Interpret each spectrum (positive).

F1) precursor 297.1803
86.0952 10 C5H12N+
102.0507 2
120.0794 61 C8H10N+
132.1003 34 C6H14NO2+
132.9523 2
149.0573 10 C9H9O2+
163.0759 3
166.0859 100 C9H12NO2+
167.0882 10
168.0884 3
176.9927 3
182.0840 4
222.0416 3
229.0701 3
233.0768 3
246.0608 5
274.9836 3
281.0314 3
ID: Ion formula C15H25N2O4+; adduct and structure open. Likely class: Carboxylic acids and derivatives. Retention time: 0.6 min.

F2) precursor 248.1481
85.0278 15 C4H5O2+
86.0320 1
86.0949 1 C5H12N+
103.0381 4 C4H7O3+
113.0323 1
118.0851 1 C5H12NO2+
132.0998 1 C6H14NO2+
144.1004 2 C7H14NO2+
145.0458 2
166.0830 1
189.0059 2
189.0746 4 C8H13O5+ (C3H9N lost)
190.0813 1
203.0169 2
203.0487 2
207.0164 4
230.0696 1
248.1482 100 C11H22NO5+ precursor
ID: CAR 4:0;O, C11H21NO5, [M+H]+; acylcarnitine by its class-specific fragments. The places of the oxygens and of any double bond are not determined. Retention time: 0.6 min.

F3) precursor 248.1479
85.0271 13 C4H5O2+
85.0850 3
87.0408 2
97.0284 2 C5H5O2+
103.0374 7 C4H7O3+
113.0328 3
144.1017 2 C7H14NO2+
145.0485 4 C6H9O4+
158.1214 3
162.0207 4
162.9653 2
189.0060 5
189.0740 6 C8H13O5+ (C3H9N lost)
191.0851 2
203.0699 2
207.0191 2
225.0254 2
248.1475 100 C11H22NO5+ precursor
ID: [M+H]+ of CAR 4:0;O, C11H21NO5 (rule-based lipid annotation). Retention time: 0.7 min.

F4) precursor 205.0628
85.0093 4 C4H5S+
85.0268 1 C4H5O2+
87.0056 1 C3H3O3+
98.9749 2
102.0362 20 C4H8NS+
102.0542 11 C4H8NO2+
116.0156 2 C4H6NOS+ (C3H7NO2 lost)
116.9857 1
132.9587 2
144.0091 1 C5H6NO2S+ (C2H7NO lost)
158.9718 3
158.9954 1
159.0338 1
162.0204 2 C5H8NO3S+ (C2H5N lost)
163.0140 1
176.9849 1
188.0361 7 C7H10NO3S+ (NH3 lost)
205.0627 100 C7H13N2O3S+ precursor
ID: Ion C7H13N2O3S+, likely [M+H]+ of C7H12N2O3S; structure open. Likely class: Carboxylic acids and derivatives. Retention time: 0.7 min.
Possible structures for C7H12N2O3S [M+H]+ (probability): 0.32 2-[(2-methyl-1,3-thiazolidine-4-carbonyl)amino]acetic acid, CC1NC(C(=O)NCC(=O)O)CS1; 0.68 other

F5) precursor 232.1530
85.0275 22 C4H5O2+
86.0944 3 C5H12N+
87.0314 2
110.0764 2
132.9528 3
140.0008 2
144.1016 2 C7H14NO2+ (C4H8O2 lost)
145.1058 2
150.9705 2
157.9874 2
158.0089 2
173.0788 6 C8H13O4+ (C3H9N lost)
181.0300 2
192.9717 2
208.0179 2
208.9699 4
210.9704 2
232.1529 100 C11H22NO4+ precursor
ID: Lipid: CAR 4:0 (C11H21NO4, [M+H]+). Retention time: 0.7 min.

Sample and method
Organism: Mus musculus
Instrument: maXis
Health: autism spectrum disorder model
Dataset: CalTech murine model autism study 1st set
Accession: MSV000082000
